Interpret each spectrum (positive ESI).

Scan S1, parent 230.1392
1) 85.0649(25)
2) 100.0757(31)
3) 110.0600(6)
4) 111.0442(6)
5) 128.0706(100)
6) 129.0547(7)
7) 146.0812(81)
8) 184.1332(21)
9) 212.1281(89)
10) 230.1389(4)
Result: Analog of Alaremycin 2 (CC(=O)NC(C)C(=O)CCC(=O)O); mass difference +42.0470, +C3H6. 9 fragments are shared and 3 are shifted. Likely C11H19NO4, observed as [M+H]+. Treat the relationship as a lead only. Retention 147 s.
Peak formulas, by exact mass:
m/z 230.1389 precursor
m/z 212.1281 C11H18NO3+ (loss of H2O)
m/z 184.1332 C10H18NO2+ (loss of CH2O2)
m/z 146.0812 C6H12NO3+ (loss of C5H8O)
m/z 129.0547 C6H9O3+ (loss of C5H11NO)
m/z 128.0706 C6H10NO2+ (loss of C5H10O2)
m/z 111.0442 C6H7O2+ (loss of C5H13NO2)
m/z 110.0600 C6H8NO+ (loss of C5H12O3)
m/z 100.0757 C5H10NO+ (loss of C6H10O3)
m/z 85.0649 C5H9O+ (loss of C6H11NO3)

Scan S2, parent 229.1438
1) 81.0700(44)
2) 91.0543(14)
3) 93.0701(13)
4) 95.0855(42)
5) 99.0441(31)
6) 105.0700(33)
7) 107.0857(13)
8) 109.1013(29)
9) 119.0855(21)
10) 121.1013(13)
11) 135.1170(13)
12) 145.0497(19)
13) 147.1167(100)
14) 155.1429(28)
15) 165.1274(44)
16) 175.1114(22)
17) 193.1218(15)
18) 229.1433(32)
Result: Ion C12H21O4+, likely [M+H]+ of C12H20O4; structure open. Retention 158 s.
Peak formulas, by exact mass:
m/z 229.1433 precursor
m/z 193.1218 C12H17O2+ (loss of 2 H2O)
m/z 175.1114 C12H15O+ (loss of 3 H2O)
m/z 165.1274 C11H17O+ (loss of CH2O2 + H2O)
m/z 155.1429 C10H19O+ (loss of C2H2O3)
m/z 147.1167 C11H15+ (loss of CH6O4)
m/z 145.0497 C6H9O4+ (loss of C6H12)
m/z 135.1170 C10H15+ (loss of C2H6O4)
m/z 121.1013 C9H13+ (loss of C3H8O4)
m/z 119.0855 C9H11+ (loss of C3H10O4)
m/z 109.1013 C8H13+ (loss of C4H8O4)
m/z 107.0857 C8H11+ (loss of C4H10O4)
m/z 105.0700 C8H9+ (loss of C4H12O4)
m/z 99.0441 C5H7O2+ (loss of C7H14O2)
m/z 95.0855 C7H11+ (loss of C5H10O4)
m/z 93.0701 C7H9+ (loss of C5H12O4)
m/z 91.0543 C7H7+ (loss of C5H14O4)
m/z 81.0700 C6H9+ (loss of C6H12O4)

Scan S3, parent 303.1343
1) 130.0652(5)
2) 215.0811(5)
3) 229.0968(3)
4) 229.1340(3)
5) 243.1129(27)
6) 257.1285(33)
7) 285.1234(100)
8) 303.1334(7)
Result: Composition C16H19N2O4+; not identified further. Retention 171 s.
Peak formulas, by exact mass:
m/z 303.1334 precursor
m/z 285.1234 C16H17N2O3+ (loss of H2O)
m/z 257.1285 C15H17N2O2+ (loss of CH2O2)
m/z 243.1129 C14H15N2O2+ (loss of C2H4O2)
m/z 215.0811 C12H11N2O2+ (loss of C4H8O2)
m/z 130.0652 C9H8N+ (loss of C7H11NO4)

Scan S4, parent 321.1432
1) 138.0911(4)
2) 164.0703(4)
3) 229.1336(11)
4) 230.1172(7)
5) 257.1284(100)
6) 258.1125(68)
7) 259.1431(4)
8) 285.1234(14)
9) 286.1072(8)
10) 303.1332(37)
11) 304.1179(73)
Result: Composition C16H21N2O5+; not identified further. Retention 175 s.
Peak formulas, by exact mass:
m/z 304.1179 C16H18NO5+ (loss of NH3)
m/z 303.1332 C16H19N2O4+ (loss of H2O)
m/z 286.1072 C16H16NO4+ (loss of H2O + NH3)
m/z 285.1234 C16H17N2O3+ (loss of 2 H2O)
m/z 259.1431 C15H19N2O2+ (loss of CH2O3)
m/z 258.1125 C15H16NO3+ (loss of CH5NO2)
m/z 257.1284 C15H17N2O2+ (loss of CH2O2 + H2O)
m/z 230.1172 C14H16NO2+ (loss of C2H5NO3)
m/z 229.1336 C14H17N2O+ (loss of C2H4O4)
m/z 138.0911 C8H12NO+ (loss of C8H9NO4)

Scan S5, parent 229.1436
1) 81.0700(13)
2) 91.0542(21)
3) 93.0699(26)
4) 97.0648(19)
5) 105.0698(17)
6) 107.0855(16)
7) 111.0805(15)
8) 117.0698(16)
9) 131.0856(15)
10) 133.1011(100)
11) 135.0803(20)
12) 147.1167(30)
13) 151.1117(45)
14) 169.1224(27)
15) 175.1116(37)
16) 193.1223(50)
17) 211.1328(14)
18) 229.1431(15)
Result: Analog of 12-hydroxyjasmonic acid (O=C(O)CC1CCC(=O)C1CC=CCCO); mass difference +2.0157, +H2. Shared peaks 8, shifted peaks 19. Formula C12H20O4, [M+H]+. The link is tentative. Retention 178 s.
Peak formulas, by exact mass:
m/z 229.1431 precursor
m/z 211.1328 C12H19O3+ (loss of H2O)
m/z 193.1223 C12H17O2+ (loss of 2 H2O)
m/z 175.1116 C12H15O+ (loss of 3 H2O)
m/z 169.1224 C10H17O2+ (loss of C2H4O2)
m/z 151.1117 C10H15O+ (loss of C2H6O3)
m/z 147.1167 C11H15+ (loss of CH6O4)
m/z 133.1011 C10H13+ (loss of C2H8O4)
m/z 131.0856 C10H11+ (loss of C2H10O4)
m/z 117.0698 C9H9+ (loss of C3H12O4)
m/z 111.0805 C7H11O+ (loss of C5H10O3)
m/z 107.0855 C8H11+ (loss of C4H10O4)
m/z 105.0698 C8H9+ (loss of C4H12O4)
m/z 97.0648 C6H9O+ (loss of C6H12O3)
m/z 93.0699 C7H9+ (loss of C5H12O4)
m/z 91.0542 C7H7+ (loss of C5H14O4)
m/z 81.0700 C6H9+ (loss of C6H12O4)

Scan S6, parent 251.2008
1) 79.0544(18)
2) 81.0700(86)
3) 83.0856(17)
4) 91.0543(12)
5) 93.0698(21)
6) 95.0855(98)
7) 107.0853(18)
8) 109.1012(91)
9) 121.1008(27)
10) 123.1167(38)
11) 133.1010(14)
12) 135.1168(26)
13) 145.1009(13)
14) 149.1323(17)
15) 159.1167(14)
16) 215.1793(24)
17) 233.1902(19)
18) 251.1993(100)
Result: Composition C16H27O2+; not identified further. Retention 190 s.
Peak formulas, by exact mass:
m/z 251.1993 precursor
m/z 233.1902 C16H25O+ (loss of H2O)
m/z 215.1793 C16H23+ (loss of 2 H2O)
m/z 149.1323 C11H17+ (loss of C5H10O2)
m/z 135.1168 C10H15+ (loss of C6H12O2)
m/z 133.1010 C10H13+ (loss of C6H14O2)
m/z 123.1167 C9H15+ (loss of C7H12O2)
m/z 121.1008 C9H13+ (loss of C7H14O2)
m/z 109.1012 C8H13+ (loss of C8H14O2)
m/z 107.0853 C8H11+ (loss of C8H16O2)
m/z 95.0855 C7H11+ (loss of C9H16O2)
m/z 93.0698 C7H9+ (loss of C9H18O2)
m/z 91.0543 C7H7+ (loss of C9H20O2)
m/z 83.0856 C6H11+ (loss of C10H16O2)
m/z 81.0700 C6H9+ (loss of C10H18O2)
m/z 79.0544 C6H7+ (loss of C10H20O2)

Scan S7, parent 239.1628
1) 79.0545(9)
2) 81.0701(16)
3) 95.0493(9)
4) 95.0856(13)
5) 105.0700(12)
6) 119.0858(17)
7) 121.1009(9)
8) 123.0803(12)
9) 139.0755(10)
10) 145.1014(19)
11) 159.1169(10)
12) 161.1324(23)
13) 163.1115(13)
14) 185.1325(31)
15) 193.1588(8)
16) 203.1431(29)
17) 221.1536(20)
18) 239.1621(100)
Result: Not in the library, but it fragments like 7-methylidene-10-oxo-4-propan-2-ylundec-5-enoic acid (C=C(C=CC(CCC(=O)O)C(C)C)CCC(C)=O) offset by -14.0157 = -CH2. 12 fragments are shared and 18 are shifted. Ion C14H23O3+, neutral C14H22O3. The link is tentative. Retention 194 s.
Peak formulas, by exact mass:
m/z 239.1621 precursor
m/z 221.1536 C14H21O2+ (loss of H2O)
m/z 203.1431 C14H19O+ (loss of 2 H2O)
m/z 193.1588 C13H21O+ (loss of CH2O2)
m/z 185.1325 C14H17+ (loss of 3 H2O)
m/z 163.1115 C11H15O+ (loss of C3H8O2)
m/z 161.1324 C12H17+ (loss of C2H6O3)
m/z 159.1169 C12H15+ (loss of C2H8O3)
m/z 145.1014 C11H13+ (loss of C3H10O3)
m/z 139.0755 C8H11O2+ (loss of C6H12O)
m/z 123.0803 C8H11O+ (loss of C6H12O2)
m/z 121.1009 C9H13+ (loss of C5H10O3)
m/z 119.0858 C9H11+ (loss of C5H12O3)
m/z 105.0700 C8H9+ (loss of C6H14O3)
m/z 95.0856 C7H11+ (loss of C7H12O3)
m/z 95.0493 C6H7O+ (loss of C8H16O2)
m/z 81.0701 C6H9+ (loss of C8H14O3)
m/z 79.0545 C6H7+ (loss of C8H16O3)

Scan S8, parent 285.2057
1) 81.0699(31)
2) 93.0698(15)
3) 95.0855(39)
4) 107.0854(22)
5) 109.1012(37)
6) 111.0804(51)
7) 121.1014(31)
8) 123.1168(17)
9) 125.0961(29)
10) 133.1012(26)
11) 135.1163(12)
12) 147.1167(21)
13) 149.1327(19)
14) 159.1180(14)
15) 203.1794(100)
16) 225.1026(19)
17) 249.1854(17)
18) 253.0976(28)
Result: Ion C16H29O4+, likely [M+H]+ of C16H28O4; structure open. Retention 196 s.
Peak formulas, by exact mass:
m/z 249.1854 C16H25O2+ (loss of 2 H2O)
m/z 203.1794 C15H23+ (loss of CH6O4)
m/z 149.1327 C11H17+ (loss of C5H12O4)
m/z 147.1167 C11H15+ (loss of C5H14O4)
m/z 135.1163 C10H15+ (loss of C6H14O4)
m/z 133.1012 C10H13+ (loss of C6H16O4)
m/z 125.0961 C8H13O+ (loss of C8H16O3)
m/z 123.1168 C9H15+ (loss of C7H14O4)
m/z 121.1014 C9H13+ (loss of C7H16O4)
m/z 111.0804 C7H11O+ (loss of C9H18O3)
m/z 109.1012 C8H13+ (loss of C8H16O4)
m/z 107.0854 C8H11+ (loss of C8H18O4)
m/z 95.0855 C7H11+ (loss of C9H18O4)
m/z 93.0698 C7H9+ (loss of C9H20O4)
m/z 81.0699 C6H9+

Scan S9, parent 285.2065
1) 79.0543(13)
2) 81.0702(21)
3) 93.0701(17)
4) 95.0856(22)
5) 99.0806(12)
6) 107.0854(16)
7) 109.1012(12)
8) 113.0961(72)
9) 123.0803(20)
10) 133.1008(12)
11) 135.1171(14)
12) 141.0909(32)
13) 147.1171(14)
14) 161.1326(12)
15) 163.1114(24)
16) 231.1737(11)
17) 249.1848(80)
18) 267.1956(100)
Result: Ion C16H29O4+, likely [M+H]+ of C16H28O4; structure open. Retention 206 s.
Peak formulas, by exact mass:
m/z 267.1956 C16H27O3+ (loss of H2O)
m/z 249.1848 C16H25O2+ (loss of 2 H2O)
m/z 231.1737 C16H23O+ (loss of 3 H2O)
m/z 147.1171 C11H15+ (loss of C5H14O4)
m/z 141.0909 C8H13O2+ (loss of C8H16O2)
m/z 135.1171 C10H15+ (loss of C6H14O4)
m/z 133.1008 C10H13+ (loss of C6H16O4)
m/z 123.0803 C8H11O+ (loss of C8H18O3)
m/z 113.0961 C7H13O+ (loss of C9H16O3)
m/z 109.1012 C8H13+ (loss of C8H16O4)
m/z 107.0854 C8H11+ (loss of C8H18O4)
m/z 99.0806 C6H11O+ (loss of C10H18O3)
m/z 95.0856 C7H11+ (loss of C9H18O4)
m/z 93.0701 C7H9+ (loss of C9H20O4)
m/z 81.0702 C6H9+
m/z 79.0543 C6H7+

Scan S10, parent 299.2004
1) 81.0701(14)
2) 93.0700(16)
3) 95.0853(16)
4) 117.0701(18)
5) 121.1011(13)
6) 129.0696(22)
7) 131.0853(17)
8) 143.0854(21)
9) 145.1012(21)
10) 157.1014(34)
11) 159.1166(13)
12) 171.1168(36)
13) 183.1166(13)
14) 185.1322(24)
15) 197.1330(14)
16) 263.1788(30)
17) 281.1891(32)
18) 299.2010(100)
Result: Composition C20H27O2+; not identified further. Retention 209 s.
Peak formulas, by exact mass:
m/z 299.2010 precursor
m/z 281.1891 C20H25O+ (loss of H2O)
m/z 263.1788 C20H23+ (loss of 2 H2O)
m/z 197.1330 C15H17+ (loss of C5H10O2)
m/z 185.1322 C14H17+ (loss of C6H10O2)
m/z 183.1166 C14H15+ (loss of C6H12O2)
m/z 171.1168 C13H15+ (loss of C7H12O2)
m/z 159.1166 C12H15+ (loss of C8H12O2)
m/z 157.1014 C12H13+ (loss of C8H14O2)
m/z 145.1012 C11H13+ (loss of C9H14O2)
m/z 143.0854 C11H11+ (loss of C9H16O2)
m/z 131.0853 C10H11+ (loss of C10H16O2)
m/z 129.0696 C10H9+ (loss of C10H18O2)
m/z 121.1011 C9H13+ (loss of C11H14O2)
m/z 117.0701 C9H9+ (loss of C11H18O2)
m/z 95.0853 C7H11+
m/z 93.0700 C7H9+
m/z 81.0701 C6H9+

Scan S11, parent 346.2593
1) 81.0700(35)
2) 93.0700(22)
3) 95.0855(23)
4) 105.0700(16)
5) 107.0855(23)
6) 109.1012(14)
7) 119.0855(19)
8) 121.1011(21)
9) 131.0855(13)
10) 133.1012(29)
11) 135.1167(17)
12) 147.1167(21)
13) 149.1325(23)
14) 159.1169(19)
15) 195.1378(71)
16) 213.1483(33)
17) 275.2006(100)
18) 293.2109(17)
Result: Ion C18H36NO5+, likely [M+NH4]+ of C18H32O5; structure open. Retention 211 s.
Peak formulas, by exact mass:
m/z 293.2109 C18H29O3+ (loss of 2 H2O + NH3)
m/z 275.2006 C18H27O2+ (loss of H9NO3)
m/z 213.1483 C12H21O3+ (loss of C6H15NO2)
m/z 159.1169 C12H15+ (loss of C6H21NO5)
m/z 149.1325 C11H17+ (loss of C7H19NO5)
m/z 147.1167 C11H15+ (loss of C7H21NO5)
m/z 135.1167 C10H15+
m/z 133.1012 C10H13+
m/z 131.0855 C10H11+
m/z 121.1011 C9H13+
m/z 119.0855 C9H11+
m/z 109.1012 C8H13+
m/z 107.0855 C8H11+
m/z 105.0700 C8H9+
m/z 95.0855 C7H11+
m/z 93.0700 C7H9+
m/z 81.0700 C6H9+

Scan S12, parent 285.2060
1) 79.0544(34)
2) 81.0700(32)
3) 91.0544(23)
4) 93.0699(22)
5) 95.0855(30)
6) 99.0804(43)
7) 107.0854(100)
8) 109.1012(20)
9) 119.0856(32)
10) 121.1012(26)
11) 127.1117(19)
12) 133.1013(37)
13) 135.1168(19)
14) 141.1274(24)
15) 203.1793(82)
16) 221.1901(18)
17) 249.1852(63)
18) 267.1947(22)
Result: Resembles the [M+H-H2O]+ spectrum of FA 18:2;O3 (m/z 311.2217); the precursor differs by -C2H2. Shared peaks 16, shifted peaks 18. Ion formula C16H29O4+. The formula is firmer than the structure. Retention 214 s.
Peak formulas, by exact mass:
m/z 267.1947 C16H27O3+ (loss of H2O)
m/z 249.1852 C16H25O2+ (loss of 2 H2O)
m/z 203.1793 C15H23+ (loss of CH6O4)
m/z 135.1168 C10H15+ (loss of C6H14O4)
m/z 133.1013 C10H13+ (loss of C6H16O4)
m/z 121.1012 C9H13+ (loss of C7H16O4)
m/z 119.0856 C9H11+ (loss of C7H18O4)
m/z 109.1012 C8H13+ (loss of C8H16O4)
m/z 107.0854 C8H11+ (loss of C8H18O4)
m/z 99.0804 C6H11O+ (loss of C10H18O3)
m/z 95.0855 C7H11+ (loss of C9H18O4)
m/z 93.0699 C7H9+ (loss of C9H20O4)
m/z 91.0544 C7H7+ (loss of C9H22O4)
m/z 81.0700 C6H9+
m/z 79.0544 C6H7+

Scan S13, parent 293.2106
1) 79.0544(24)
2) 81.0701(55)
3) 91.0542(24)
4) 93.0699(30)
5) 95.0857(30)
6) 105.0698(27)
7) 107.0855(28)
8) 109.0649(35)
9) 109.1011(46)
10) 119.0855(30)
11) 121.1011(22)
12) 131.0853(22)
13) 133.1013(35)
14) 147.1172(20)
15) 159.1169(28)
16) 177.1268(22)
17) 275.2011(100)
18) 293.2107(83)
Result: Composition C18H29O3+; not identified further. Possibly formed in the source. Retention 214 s.
Peak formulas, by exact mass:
m/z 293.2107 precursor
m/z 275.2011 C18H27O2+ (loss of H2O)
m/z 177.1268 C12H17O+ (loss of C6H12O2)
m/z 159.1169 C12H15+ (loss of C6H14O3)
m/z 147.1172 C11H15+ (loss of C7H14O3)
m/z 133.1013 C10H13+ (loss of C8H16O3)
m/z 131.0853 C10H11+ (loss of C8H18O3)
m/z 121.1011 C9H13+ (loss of C9H16O3)
m/z 119.0855 C9H11+ (loss of C9H18O3)
m/z 109.1011 C8H13+ (loss of C10H16O3)
m/z 109.0649 C7H9O+ (loss of C11H20O2)
m/z 107.0855 C8H11+ (loss of C10H18O3)
m/z 105.0698 C8H9+ (loss of C10H20O3)
m/z 95.0857 C7H11+ (loss of C11H18O3)
m/z 93.0699 C7H9+
m/z 91.0542 C7H7+
m/z 81.0701 C6H9+
m/z 79.0544 C6H7+

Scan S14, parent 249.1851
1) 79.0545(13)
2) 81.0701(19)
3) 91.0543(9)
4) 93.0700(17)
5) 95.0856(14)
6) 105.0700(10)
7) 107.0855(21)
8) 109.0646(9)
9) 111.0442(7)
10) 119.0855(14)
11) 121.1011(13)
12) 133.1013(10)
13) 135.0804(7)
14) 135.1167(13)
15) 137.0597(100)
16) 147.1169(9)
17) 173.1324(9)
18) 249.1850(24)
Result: Composition C16H25O2+; not identified further. Retention 216 s.
Peak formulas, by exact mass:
m/z 249.1850 precursor
m/z 173.1324 C13H17+ (loss of C3H8O2)
m/z 147.1169 C11H15+ (loss of C5H10O2)
m/z 137.0597 C8H9O2+ (loss of C8H16)
m/z 135.1167 C10H15+ (loss of C6H10O2)
m/z 135.0804 C9H11O+ (loss of C7H14O)
m/z 133.1013 C10H13+ (loss of C6H12O2)
m/z 121.1011 C9H13+ (loss of C7H12O2)
m/z 119.0855 C9H11+ (loss of C7H14O2)
m/z 111.0442 C6H7O2+ (loss of C10H18)
m/z 109.0646 C7H9O+ (loss of C9H16O)
m/z 107.0855 C8H11+ (loss of C8H14O2)
m/z 105.0700 C8H9+ (loss of C8H16O2)
m/z 95.0856 C7H11+ (loss of C9H14O2)
m/z 93.0700 C7H9+ (loss of C9H16O2)
m/z 91.0543 C7H7+ (loss of C9H18O2)
m/z 81.0701 C6H9+ (loss of C10H16O2)
m/z 79.0545 C6H7+ (loss of C10H18O2)

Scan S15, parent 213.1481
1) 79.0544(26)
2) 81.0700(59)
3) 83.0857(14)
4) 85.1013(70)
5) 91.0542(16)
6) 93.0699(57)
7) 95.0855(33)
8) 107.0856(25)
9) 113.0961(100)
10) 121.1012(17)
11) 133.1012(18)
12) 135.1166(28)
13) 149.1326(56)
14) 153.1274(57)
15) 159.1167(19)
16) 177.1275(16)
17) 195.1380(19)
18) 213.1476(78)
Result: Composition C12H21O3+; not identified further. Retention 217 s.
Peak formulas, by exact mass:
m/z 213.1476 precursor
m/z 195.1380 C12H19O2+ (loss of H2O)
m/z 177.1275 C12H17O+ (loss of 2 H2O)
m/z 159.1167 C12H15+ (loss of 3 H2O)
m/z 153.1274 C10H17O+ (loss of C2H4O2)
m/z 149.1326 C11H17+ (loss of CH2O2 + H2O)
m/z 135.1166 C10H15+ (loss of C2H6O3)
m/z 133.1012 C10H13+ (loss of C2H8O3)
m/z 121.1012 C9H13+ (loss of C3H8O3)
m/z 113.0961 C7H13O+ (loss of C5H8O2)
m/z 107.0856 C8H11+ (loss of C4H10O3)
m/z 95.0855 C7H11+ (loss of C5H10O3)
m/z 93.0699 C7H9+ (loss of C5H12O3)
m/z 91.0542 C7H7+ (loss of C5H14O3)
m/z 85.1013 C6H13+ (loss of C6H8O3)
m/z 83.0857 C6H11+ (loss of C6H10O3)
m/z 81.0700 C6H9+ (loss of C6H12O3)
m/z 79.0544 C6H7+ (loss of C6H14O3)

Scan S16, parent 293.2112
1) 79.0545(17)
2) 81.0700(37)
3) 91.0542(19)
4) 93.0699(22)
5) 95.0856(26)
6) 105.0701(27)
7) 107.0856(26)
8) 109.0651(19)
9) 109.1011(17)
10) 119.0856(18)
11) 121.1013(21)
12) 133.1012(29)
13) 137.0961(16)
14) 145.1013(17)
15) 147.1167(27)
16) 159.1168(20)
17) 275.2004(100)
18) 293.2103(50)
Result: Ion C18H29O3+, likely [M+H]+ of C18H28O3; structure open. Retention 223 s.
Peak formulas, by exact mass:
m/z 293.2103 precursor
m/z 275.2004 C18H27O2+ (loss of H2O)
m/z 159.1168 C12H15+ (loss of C6H14O3)
m/z 147.1167 C11H15+ (loss of C7H14O3)
m/z 145.1013 C11H13+ (loss of C7H16O3)
m/z 137.0961 C9H13O+ (loss of C9H16O2)
m/z 133.1012 C10H13+ (loss of C8H16O3)
m/z 121.1013 C9H13+ (loss of C9H16O3)
m/z 119.0856 C9H11+ (loss of C9H18O3)
m/z 109.1011 C8H13+ (loss of C10H16O3)
m/z 109.0651 C7H9O+ (loss of C11H20O2)
m/z 107.0856 C8H11+ (loss of C10H18O3)
m/z 105.0701 C8H9+ (loss of C10H20O3)
m/z 95.0856 C7H11+ (loss of C11H18O3)
m/z 93.0699 C7H9+
m/z 91.0542 C7H7+
m/z 81.0700 C6H9+
m/z 79.0545 C6H7+
Ranked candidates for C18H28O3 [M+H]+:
0.10 10-OPDA, CCC=CCC1C=CC(=O)C1CCCCCCCC(=O)O
0.10 8-[3-oxo-2-[(E)-pent-2-enyl]cyclopenten-1-yl]octanoic acid, CCC=CCC1=C(CCCCCCCC(=O)O)CCC1=O
0.80 not listed

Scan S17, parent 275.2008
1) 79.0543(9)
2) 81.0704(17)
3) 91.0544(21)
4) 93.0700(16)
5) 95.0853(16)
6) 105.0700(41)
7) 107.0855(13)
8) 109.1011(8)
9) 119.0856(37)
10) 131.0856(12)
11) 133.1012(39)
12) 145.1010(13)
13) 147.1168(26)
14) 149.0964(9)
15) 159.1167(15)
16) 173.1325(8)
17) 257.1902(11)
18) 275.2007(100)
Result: Composition C18H27O2+; not identified further. Likely class: Fatty Acyls. Retention 223 s.
Peak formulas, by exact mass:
m/z 275.2007 precursor
m/z 257.1902 C18H25O+ (loss of H2O)
m/z 173.1325 C13H17+ (loss of C5H10O2)
m/z 159.1167 C12H15+ (loss of C6H12O2)
m/z 149.0964 C10H13O+ (loss of C8H14O)
m/z 147.1168 C11H15+ (loss of C7H12O2)
m/z 145.1010 C11H13+ (loss of C7H14O2)
m/z 133.1012 C10H13+ (loss of C8H14O2)
m/z 131.0856 C10H11+ (loss of C8H16O2)
m/z 119.0856 C9H11+ (loss of C9H16O2)
m/z 109.1011 C8H13+ (loss of C10H14O2)
m/z 107.0855 C8H11+ (loss of C10H16O2)
m/z 105.0700 C8H9+ (loss of C10H18O2)
m/z 95.0853 C7H11+ (loss of C11H16O2)
m/z 93.0700 C7H9+ (loss of C11H18O2)
m/z 91.0544 C7H7+ (loss of C11H20O2)
m/z 81.0704 C6H9+ (loss of C12H18O2)
m/z 79.0543 C6H7+ (loss of C12H20O2)

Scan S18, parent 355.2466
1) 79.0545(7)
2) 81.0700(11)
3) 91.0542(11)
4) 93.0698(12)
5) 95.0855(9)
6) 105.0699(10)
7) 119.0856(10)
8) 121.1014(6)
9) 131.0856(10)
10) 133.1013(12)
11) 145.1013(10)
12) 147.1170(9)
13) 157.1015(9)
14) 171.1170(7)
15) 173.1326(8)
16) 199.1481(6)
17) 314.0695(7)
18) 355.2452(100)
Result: Level 3: C20H34O5 | [M+H]+ | CC1CCC2(CO)C(C(=O)O)=CCCC2C1(C)CCC(CO)CCO or isomer. Retention 225 s.
Peak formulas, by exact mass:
m/z 355.2452 precursor
m/z 173.1326 C13H17+ (loss of C7H18O5)
m/z 171.1170 C13H15+ (loss of C7H20O5)
m/z 157.1015 C12H13+ (loss of C8H22O5)
m/z 147.1170 C11H15+
m/z 145.1013 C11H13+
m/z 133.1013 C10H13+
m/z 131.0856 C10H11+
m/z 121.1014 C9H13+
m/z 119.0856 C9H11+
m/z 105.0699 C8H9+
m/z 95.0855 C7H11+
m/z 93.0698 C7H9+
m/z 91.0542 C7H7+
m/z 81.0700 C6H9+
m/z 79.0545 C6H7+

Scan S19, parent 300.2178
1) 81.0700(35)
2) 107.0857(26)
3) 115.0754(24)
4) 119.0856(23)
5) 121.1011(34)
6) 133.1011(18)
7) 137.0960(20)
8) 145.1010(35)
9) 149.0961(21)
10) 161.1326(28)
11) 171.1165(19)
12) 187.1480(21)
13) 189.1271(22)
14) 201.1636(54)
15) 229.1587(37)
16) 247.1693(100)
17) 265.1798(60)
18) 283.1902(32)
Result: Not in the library, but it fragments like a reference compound (NC(CCCCCC(=O)O)CCCCC(=O)O) offset by +54.0470 = +C4H6. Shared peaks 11, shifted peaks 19. So [M+H]+ of C16H29NO4. Treat the relationship as a lead only. Retention 226 s.
Peak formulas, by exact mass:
m/z 283.1902 C16H27O4+ (loss of NH3)
m/z 265.1798 C16H25O3+ (loss of H2O + NH3)
m/z 247.1693 C16H23O2+ (loss of 2 H2O + NH3)
m/z 229.1587 C16H21O+ (loss of H9NO3)
m/z 201.1636 C15H21+ (loss of CH9NO4)
m/z 187.1480 C14H19+ (loss of C2H11NO4)
m/z 161.1326 C12H17+ (loss of C4H13NO4)
m/z 149.0961 C10H13O+ (loss of C6H17NO3)
m/z 145.1010 C11H13+ (loss of C5H17NO4)
m/z 137.0960 C9H13O+ (loss of C7H17NO3)
m/z 133.1011 C10H13+ (loss of C6H17NO4)
m/z 121.1011 C9H13+ (loss of C7H17NO4)
m/z 119.0856 C9H11+ (loss of C7H19NO4)
m/z 107.0857 C8H11+ (loss of C8H19NO4)
m/z 81.0700 C6H9+

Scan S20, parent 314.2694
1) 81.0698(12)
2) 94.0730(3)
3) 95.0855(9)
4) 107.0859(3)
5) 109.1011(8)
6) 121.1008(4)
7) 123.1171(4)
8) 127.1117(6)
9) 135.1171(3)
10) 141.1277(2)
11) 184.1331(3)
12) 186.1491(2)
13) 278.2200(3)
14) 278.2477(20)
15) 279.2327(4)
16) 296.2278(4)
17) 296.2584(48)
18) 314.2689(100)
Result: Composition C18H36NO3+; not identified further. Retention 228 s.
Peak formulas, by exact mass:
m/z 314.2689 precursor
m/z 296.2584 C18H34NO2+ (loss of H2O)
m/z 279.2327 C18H31O2+ (loss of H2O + NH3)
m/z 278.2477 C18H32NO+ (loss of 2 H2O)
m/z 186.1491 C10H20NO2+ (loss of C8H16O)
m/z 184.1331 C10H18NO2+ (loss of C8H18O)
m/z 141.1277 C9H17O+ (loss of C9H19NO2)
m/z 135.1171 C10H15+ (loss of C8H21NO3)
m/z 127.1117 C8H15O+ (loss of C10H21NO2)
m/z 123.1171 C9H15+ (loss of C9H21NO3)
m/z 121.1008 C9H13+ (loss of C9H23NO3)
m/z 109.1011 C8H13+
m/z 107.0859 C8H11+
m/z 95.0855 C7H11+
m/z 81.0698 C6H9+

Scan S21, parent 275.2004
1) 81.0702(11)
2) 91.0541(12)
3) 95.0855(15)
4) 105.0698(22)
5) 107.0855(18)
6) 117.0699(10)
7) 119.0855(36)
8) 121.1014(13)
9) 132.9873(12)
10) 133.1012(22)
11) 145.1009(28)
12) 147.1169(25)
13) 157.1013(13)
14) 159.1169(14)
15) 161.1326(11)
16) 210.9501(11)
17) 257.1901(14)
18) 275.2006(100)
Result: Composition C18H27O2+; not identified further. Retention 229 s.
Peak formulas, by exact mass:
m/z 275.2006 precursor
m/z 257.1901 C18H25O+ (loss of H2O)
m/z 161.1326 C12H17+ (loss of C6H10O2)
m/z 159.1169 C12H15+ (loss of C6H12O2)
m/z 157.1013 C12H13+ (loss of C6H14O2)
m/z 147.1169 C11H15+ (loss of C7H12O2)
m/z 145.1009 C11H13+ (loss of C7H14O2)
m/z 133.1012 C10H13+ (loss of C8H14O2)
m/z 121.1014 C9H13+ (loss of C9H14O2)
m/z 119.0855 C9H11+ (loss of C9H16O2)
m/z 117.0699 C9H9+ (loss of C9H18O2)
m/z 107.0855 C8H11+ (loss of C10H16O2)
m/z 105.0698 C8H9+ (loss of C10H18O2)
m/z 95.0855 C7H11+ (loss of C11H16O2)
m/z 91.0541 C7H7+ (loss of C11H20O2)
m/z 81.0702 C6H9+ (loss of C12H18O2)

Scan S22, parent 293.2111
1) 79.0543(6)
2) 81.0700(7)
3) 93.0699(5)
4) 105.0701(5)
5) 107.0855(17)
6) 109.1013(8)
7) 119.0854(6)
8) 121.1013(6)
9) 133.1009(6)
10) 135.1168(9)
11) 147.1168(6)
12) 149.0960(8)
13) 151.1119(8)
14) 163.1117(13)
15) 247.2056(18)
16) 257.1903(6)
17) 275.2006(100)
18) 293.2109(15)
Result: Composition C18H29O3+; not identified further. Retention 229 s.
Peak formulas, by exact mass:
m/z 293.2109 precursor
m/z 275.2006 C18H27O2+ (loss of H2O)
m/z 257.1903 C18H25O+ (loss of 2 H2O)
m/z 247.2056 C17H27O+ (loss of CH2O2)
m/z 163.1117 C11H15O+ (loss of C7H14O2)
m/z 151.1119 C10H15O+ (loss of C8H14O2)
m/z 149.0960 C10H13O+ (loss of C8H16O2)
m/z 147.1168 C11H15+ (loss of C7H14O3)
m/z 135.1168 C10H15+ (loss of C8H14O3)
m/z 133.1009 C10H13+ (loss of C8H16O3)
m/z 121.1013 C9H13+ (loss of C9H16O3)
m/z 119.0854 C9H11+ (loss of C9H18O3)
m/z 109.1013 C8H13+ (loss of C10H16O3)
m/z 107.0855 C8H11+ (loss of C10H18O3)
m/z 105.0701 C8H9+ (loss of C10H20O3)
m/z 93.0699 C7H9+
m/z 81.0700 C6H9+
m/z 79.0543 C6H7+

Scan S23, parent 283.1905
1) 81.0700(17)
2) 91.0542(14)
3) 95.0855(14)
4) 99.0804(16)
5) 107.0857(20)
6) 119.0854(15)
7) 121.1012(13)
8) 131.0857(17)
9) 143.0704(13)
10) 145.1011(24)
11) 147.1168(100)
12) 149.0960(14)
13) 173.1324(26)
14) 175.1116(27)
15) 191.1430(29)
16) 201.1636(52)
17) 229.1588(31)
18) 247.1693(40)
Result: Composition C16H27O4+; not identified further. Retention 230 s.
Peak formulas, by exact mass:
m/z 247.1693 C16H23O2+ (loss of 2 H2O)
m/z 229.1588 C16H21O+ (loss of 3 H2O)
m/z 201.1636 C15H21+ (loss of CH6O4)
m/z 191.1430 C13H19O+ (loss of C3H8O3)
m/z 173.1324 C13H17+ (loss of C3H10O4)
m/z 149.0960 C10H13O+ (loss of C6H14O3)
m/z 147.1168 C11H15+ (loss of C5H12O4)
m/z 145.1011 C11H13+ (loss of C5H14O4)
m/z 143.0704 C7H11O3+ (loss of C9H16O)
m/z 131.0857 C10H11+ (loss of C6H16O4)
m/z 121.1012 C9H13+ (loss of C7H14O4)
m/z 119.0854 C9H11+ (loss of C7H16O4)
m/z 107.0857 C8H11+ (loss of C8H16O4)
m/z 99.0804 C6H11O+ (loss of C10H16O3)
m/z 95.0855 C7H11+ (loss of C9H16O4)
m/z 91.0542 C7H7+ (loss of C9H20O4)
m/z 81.0700 C6H9+

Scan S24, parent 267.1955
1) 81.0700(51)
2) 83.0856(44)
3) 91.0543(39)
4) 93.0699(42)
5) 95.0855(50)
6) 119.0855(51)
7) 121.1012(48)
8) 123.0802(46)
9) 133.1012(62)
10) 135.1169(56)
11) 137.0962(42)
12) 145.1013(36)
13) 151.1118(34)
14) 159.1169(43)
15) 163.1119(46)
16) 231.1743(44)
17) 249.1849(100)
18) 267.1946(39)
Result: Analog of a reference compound (CC1=C(CCC(C)CC(=O)O)C2(C)CCCC(C)(C)C2C(=O)C1); mass difference -54.0470, -C4H6. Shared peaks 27, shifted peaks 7. That gives C16H26O3 ([M+H]+). The scaffold is a hypothesis. Retention 230 s.
Peak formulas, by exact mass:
m/z 267.1946 precursor
m/z 249.1849 C16H25O2+ (loss of H2O)
m/z 231.1743 C16H23O+ (loss of 2 H2O)
m/z 163.1119 C11H15O+ (loss of C5H12O2)
m/z 151.1118 C10H15O+ (loss of C6H12O2)
m/z 145.1013 C11H13+ (loss of C5H14O3)
m/z 137.0962 C9H13O+ (loss of C7H14O2)
m/z 135.1169 C10H15+ (loss of C6H12O3)
m/z 133.1012 C10H13+ (loss of C6H14O3)
m/z 123.0802 C8H11O+ (loss of C8H16O2)
m/z 121.1012 C9H13+ (loss of C7H14O3)
m/z 119.0855 C9H11+ (loss of C7H16O3)
m/z 95.0855 C7H11+ (loss of C9H16O3)
m/z 93.0699 C7H9+ (loss of C9H18O3)
m/z 91.0543 C7H7+ (loss of C9H20O3)
m/z 83.0856 C6H11+ (loss of C10H16O3)
m/z 81.0700 C6H9+ (loss of C10H18O3)

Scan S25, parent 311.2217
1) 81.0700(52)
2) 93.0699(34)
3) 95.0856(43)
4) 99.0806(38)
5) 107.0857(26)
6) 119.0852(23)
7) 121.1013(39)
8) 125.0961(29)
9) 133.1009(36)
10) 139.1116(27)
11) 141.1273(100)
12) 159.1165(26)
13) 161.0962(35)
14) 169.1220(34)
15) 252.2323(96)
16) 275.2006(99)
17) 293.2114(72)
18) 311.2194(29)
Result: Composition C18H31O4+; not identified further. Retention 231 s.
Peak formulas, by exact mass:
m/z 311.2194 precursor
m/z 293.2114 C18H29O3+ (loss of H2O)
m/z 275.2006 C18H27O2+ (loss of 2 H2O)
m/z 169.1220 C10H17O2+ (loss of C8H14O2)
m/z 161.0962 C11H13O+ (loss of C7H18O3)
m/z 159.1165 C12H15+ (loss of C6H16O4)
m/z 141.1273 C9H17O+ (loss of C9H14O3)
m/z 139.1116 C9H15O+ (loss of C9H16O3)
m/z 133.1009 C10H13+ (loss of C8H18O4)
m/z 125.0961 C8H13O+ (loss of C10H18O3)
m/z 121.1013 C9H13+ (loss of C9H18O4)
m/z 119.0852 C9H11+ (loss of C9H20O4)
m/z 107.0857 C8H11+
m/z 99.0806 C6H11O+
m/z 95.0856 C7H11+
m/z 93.0699 C7H9+
m/z 81.0700 C6H9+

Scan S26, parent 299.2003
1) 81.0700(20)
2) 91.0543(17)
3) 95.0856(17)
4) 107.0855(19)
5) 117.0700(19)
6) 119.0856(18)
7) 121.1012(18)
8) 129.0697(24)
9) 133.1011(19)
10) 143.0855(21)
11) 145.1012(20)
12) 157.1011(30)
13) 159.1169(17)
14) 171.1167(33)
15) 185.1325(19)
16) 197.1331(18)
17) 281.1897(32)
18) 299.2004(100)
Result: Composition C20H27O2+; not identified further. Retention 233 s.
Peak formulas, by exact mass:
m/z 299.2004 precursor
m/z 281.1897 C20H25O+ (loss of H2O)
m/z 197.1331 C15H17+ (loss of C5H10O2)
m/z 185.1325 C14H17+ (loss of C6H10O2)
m/z 171.1167 C13H15+ (loss of C7H12O2)
m/z 159.1169 C12H15+ (loss of C8H12O2)
m/z 157.1011 C12H13+ (loss of C8H14O2)
m/z 145.1012 C11H13+ (loss of C9H14O2)
m/z 143.0855 C11H11+ (loss of C9H16O2)
m/z 133.1011 C10H13+ (loss of C10H14O2)
m/z 129.0697 C10H9+ (loss of C10H18O2)
m/z 121.1012 C9H13+ (loss of C11H14O2)
m/z 119.0856 C9H11+ (loss of C11H16O2)
m/z 117.0700 C9H9+ (loss of C11H18O2)
m/z 107.0855 C8H11+ (loss of C12H16O2)
m/z 95.0856 C7H11+
m/z 91.0543 C7H7+
m/z 81.0700 C6H9+

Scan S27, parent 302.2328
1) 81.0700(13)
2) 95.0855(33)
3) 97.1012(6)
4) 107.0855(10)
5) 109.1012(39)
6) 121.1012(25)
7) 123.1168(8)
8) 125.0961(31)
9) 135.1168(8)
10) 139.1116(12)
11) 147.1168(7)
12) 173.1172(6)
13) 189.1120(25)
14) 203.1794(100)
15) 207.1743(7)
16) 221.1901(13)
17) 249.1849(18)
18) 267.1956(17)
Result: Composition C16H32NO4+; not identified further. Retention 234 s.
Peak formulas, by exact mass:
m/z 267.1956 C16H27O3+ (loss of H2O + NH3)
m/z 249.1849 C16H25O2+ (loss of 2 H2O + NH3)
m/z 221.1901 C15H25O+ (loss of CH7NO3)
m/z 207.1743 C14H23O+ (loss of C2H9NO3)
m/z 203.1794 C15H23+ (loss of CH9NO4)
m/z 189.1120 C9H17O4+ (loss of C7H15N)
m/z 173.1172 C9H17O3+ (loss of C7H15NO)
m/z 147.1168 C11H15+ (loss of C5H17NO4)
m/z 139.1116 C9H15O+ (loss of C7H17NO3)
m/z 135.1168 C10H15+ (loss of C6H17NO4)
m/z 125.0961 C8H13O+ (loss of C8H19NO3)
m/z 123.1168 C9H15+ (loss of C7H17NO4)
m/z 121.1012 C9H13+ (loss of C7H19NO4)
m/z 109.1012 C8H13+ (loss of C8H19NO4)
m/z 107.0855 C8H11+ (loss of C8H21NO4)
m/z 97.1012 C7H13+
m/z 95.0855 C7H11+
m/z 81.0700 C6H9+

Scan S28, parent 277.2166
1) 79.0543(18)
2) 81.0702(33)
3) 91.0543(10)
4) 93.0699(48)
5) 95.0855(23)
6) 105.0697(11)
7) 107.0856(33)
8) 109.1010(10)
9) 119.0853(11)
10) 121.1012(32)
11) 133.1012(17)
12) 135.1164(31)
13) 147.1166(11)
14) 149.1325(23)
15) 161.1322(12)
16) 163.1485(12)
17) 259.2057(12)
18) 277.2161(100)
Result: Composition C18H29O2+; not identified further. Retention 235 s.
Peak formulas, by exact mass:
m/z 277.2161 precursor
m/z 259.2057 C18H27O+ (loss of H2O)
m/z 163.1485 C12H19+ (loss of C6H10O2)
m/z 161.1322 C12H17+ (loss of C6H12O2)
m/z 149.1325 C11H17+ (loss of C7H12O2)
m/z 147.1166 C11H15+ (loss of C7H14O2)
m/z 135.1164 C10H15+ (loss of C8H14O2)
m/z 133.1012 C10H13+ (loss of C8H16O2)
m/z 121.1012 C9H13+ (loss of C9H16O2)
m/z 119.0853 C9H11+ (loss of C9H18O2)
m/z 109.1010 C8H13+ (loss of C10H16O2)
m/z 107.0856 C8H11+ (loss of C10H18O2)
m/z 105.0697 C8H9+ (loss of C10H20O2)
m/z 95.0855 C7H11+ (loss of C11H18O2)
m/z 93.0699 C7H9+ (loss of C11H20O2)
m/z 91.0543 C7H7+ (loss of C11H22O2)
m/z 81.0702 C6H9+ (loss of C12H20O2)
m/z 79.0543 C6H7+ (loss of C12H22O2)

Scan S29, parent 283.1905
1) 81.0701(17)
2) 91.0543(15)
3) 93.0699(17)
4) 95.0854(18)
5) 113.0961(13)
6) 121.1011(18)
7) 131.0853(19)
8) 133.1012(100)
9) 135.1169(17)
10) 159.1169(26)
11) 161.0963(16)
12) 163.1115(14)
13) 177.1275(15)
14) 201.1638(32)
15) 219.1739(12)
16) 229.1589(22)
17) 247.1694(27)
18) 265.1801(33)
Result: Composition C16H27O4+; not identified further. Retention 236 s.
Peak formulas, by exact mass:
m/z 265.1801 C16H25O3+ (loss of H2O)
m/z 247.1694 C16H23O2+ (loss of 2 H2O)
m/z 229.1589 C16H21O+ (loss of 3 H2O)
m/z 219.1739 C15H23O+ (loss of CH2O2 + H2O)
m/z 201.1638 C15H21+ (loss of CH6O4)
m/z 177.1275 C12H17O+ (loss of C4H10O3)
m/z 163.1115 C11H15O+ (loss of C5H12O3)
m/z 135.1169 C10H15+ (loss of C6H12O4)
m/z 133.1012 C10H13+ (loss of C6H14O4)
m/z 131.0853 C10H11+ (loss of C6H16O4)
m/z 121.1011 C9H13+ (loss of C7H14O4)
m/z 113.0961 C7H13O+ (loss of C9H14O3)
m/z 95.0854 C7H11+ (loss of C9H16O4)
m/z 93.0699 C7H9+ (loss of C9H18O4)
m/z 91.0543 C7H7+ (loss of C9H20O4)
m/z 81.0701 C6H9+

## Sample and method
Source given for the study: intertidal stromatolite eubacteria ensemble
Acquired on: Q Exactive
Preparation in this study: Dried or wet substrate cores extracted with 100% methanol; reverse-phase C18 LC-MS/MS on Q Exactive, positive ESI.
Material: stromatolite substrate core
Core depth: middle
Extract: methanol (100%)
Time: day 2
Setting: Middle of pool
Method: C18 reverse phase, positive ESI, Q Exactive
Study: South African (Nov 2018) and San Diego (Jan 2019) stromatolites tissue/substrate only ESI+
